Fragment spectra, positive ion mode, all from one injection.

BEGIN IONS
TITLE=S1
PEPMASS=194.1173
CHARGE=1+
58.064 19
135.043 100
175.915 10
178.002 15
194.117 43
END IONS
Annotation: Likely formula C11H15NO2 ([M+H]+, ion C11H16NO2+). It comes off at 4924 s.
Ranked candidates for C11H15NO2 [M+H]+: 1,3-Benzodioxolylbutanamine, CCC(N)Cc1ccc2c(c1)OCO2 14% | CNC(C)Cc1cccc(C(=O)O)c1 (in silico) 5% | none of these 81%
Peak assignments: 194.117 = C11H16NO2+ precursor | 135.043 = C8H7O2+ (C3H9N lost) | 58.064 = C3H8N+

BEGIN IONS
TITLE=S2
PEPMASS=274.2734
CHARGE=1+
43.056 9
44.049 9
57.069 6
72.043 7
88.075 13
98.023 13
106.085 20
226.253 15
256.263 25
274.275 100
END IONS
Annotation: Likely formula C16H35NO2 ([M+H]+, ion C16H36NO2+). It comes off at 4962 s.
Ranked candidates: Lauryldiethanolamine, CCCCCCCCCCCCN(CCO)CCO as [M+H]+ 29% | Palmitic acid, CCCCCCCCCCCCCCCC(=O)O as [M+NH4]+ 14% | none of these 57%
Peak assignments: 274.275 = C16H36NO2+ precursor | 256.263 = C16H34NO+ (H2O lost) | 226.253 = C15H32N+ (CH4O2 lost) | 106.085 = C4H12NO2+ | 72.043 = C3H6NO+ | 57.069 = C4H9+ | 44.049 = C2H6N+

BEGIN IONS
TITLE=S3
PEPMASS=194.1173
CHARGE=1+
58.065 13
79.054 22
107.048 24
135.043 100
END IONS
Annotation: Likely formula C11H15NO2 ([M+H]+, ion C11H16NO2+). It comes off at 5029 s.
Ranked candidates for C11H15NO2 [M+H]+: Butyl 4-aminobenzoate, CCCCOC(=O)c1ccc(N)cc1 36% | pentyl pyridine-4-carboxylate, CCCCCOC(=O)c1ccncc1 3% | none of these 61%
Peak assignments: 135.043 = C8H7O2+ (C3H9N lost) | 79.054 = C6H7+ | 58.065 = C3H8N+

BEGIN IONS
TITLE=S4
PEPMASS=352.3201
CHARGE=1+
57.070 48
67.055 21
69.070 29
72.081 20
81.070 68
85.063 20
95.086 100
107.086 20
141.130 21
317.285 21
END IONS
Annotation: The ion is C22H42NO2+. It comes off at 6120 s.
Peak assignments: 317.285 = C22H37O+ (H2O + NH3 lost) | 107.086 = C8H11+ | 95.086 = C7H11+ | 81.070 = C6H9+ | 72.081 = C4H10N+ | 69.070 = C5H9+ | 57.070 = C4H9+

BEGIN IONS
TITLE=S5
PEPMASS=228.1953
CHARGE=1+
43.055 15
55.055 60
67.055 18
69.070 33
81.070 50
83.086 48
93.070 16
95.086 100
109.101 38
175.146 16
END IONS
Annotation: The ion is C13H26NO2+. It comes off at 6123 s.
Peak assignments: 109.101 = C8H13+ | 95.086 = C7H11+ | 93.070 = C7H9+ | 83.086 = C6H11+ | 81.070 = C6H9+ | 69.070 = C5H9+ | 55.055 = C4H7+ | 43.055 = C3H7+

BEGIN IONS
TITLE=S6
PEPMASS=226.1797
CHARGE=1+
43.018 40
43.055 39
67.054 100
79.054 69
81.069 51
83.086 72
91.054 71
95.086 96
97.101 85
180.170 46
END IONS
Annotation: The ion is C13H24NO2+. It comes off at 6236 s.
Peak assignments: 97.101 = C7H13+ | 95.086 = C7H11+ | 91.054 = C7H7+ | 83.086 = C6H11+ | 81.069 = C6H9+ | 79.054 = C6H7+ | 67.054 = C5H7+ | 43.018 = C2H3O+

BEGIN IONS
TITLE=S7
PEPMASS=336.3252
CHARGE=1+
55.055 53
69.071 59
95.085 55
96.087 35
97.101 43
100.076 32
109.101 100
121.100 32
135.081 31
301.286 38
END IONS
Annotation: The ion is C22H42NO+. It comes off at 6242 s.
Peak assignments: 135.081 = C9H11O+ | 109.101 = C8H13+ | 100.076 = C5H10NO+ | 97.101 = C7H13+ | 95.085 = C7H11+ | 69.071 = C5H9+ | 55.055 = C4H7+

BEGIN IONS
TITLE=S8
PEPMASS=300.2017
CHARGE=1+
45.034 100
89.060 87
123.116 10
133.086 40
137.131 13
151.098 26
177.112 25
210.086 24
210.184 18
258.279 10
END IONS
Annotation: The ion is C12H30NO7+. It comes off at 6250 s.
Peak assignments: 151.098 = C9H13NO+• | 133.086 = C6H13O3+ | 123.116 = C9H15+ | 89.060 = C4H9O2+ | 45.034 = C2H5O+

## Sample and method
Species: Homo sapiens
MS platform: 6545 Q-TOF LC/MS
Run details: dose: 5 uL injection
Study: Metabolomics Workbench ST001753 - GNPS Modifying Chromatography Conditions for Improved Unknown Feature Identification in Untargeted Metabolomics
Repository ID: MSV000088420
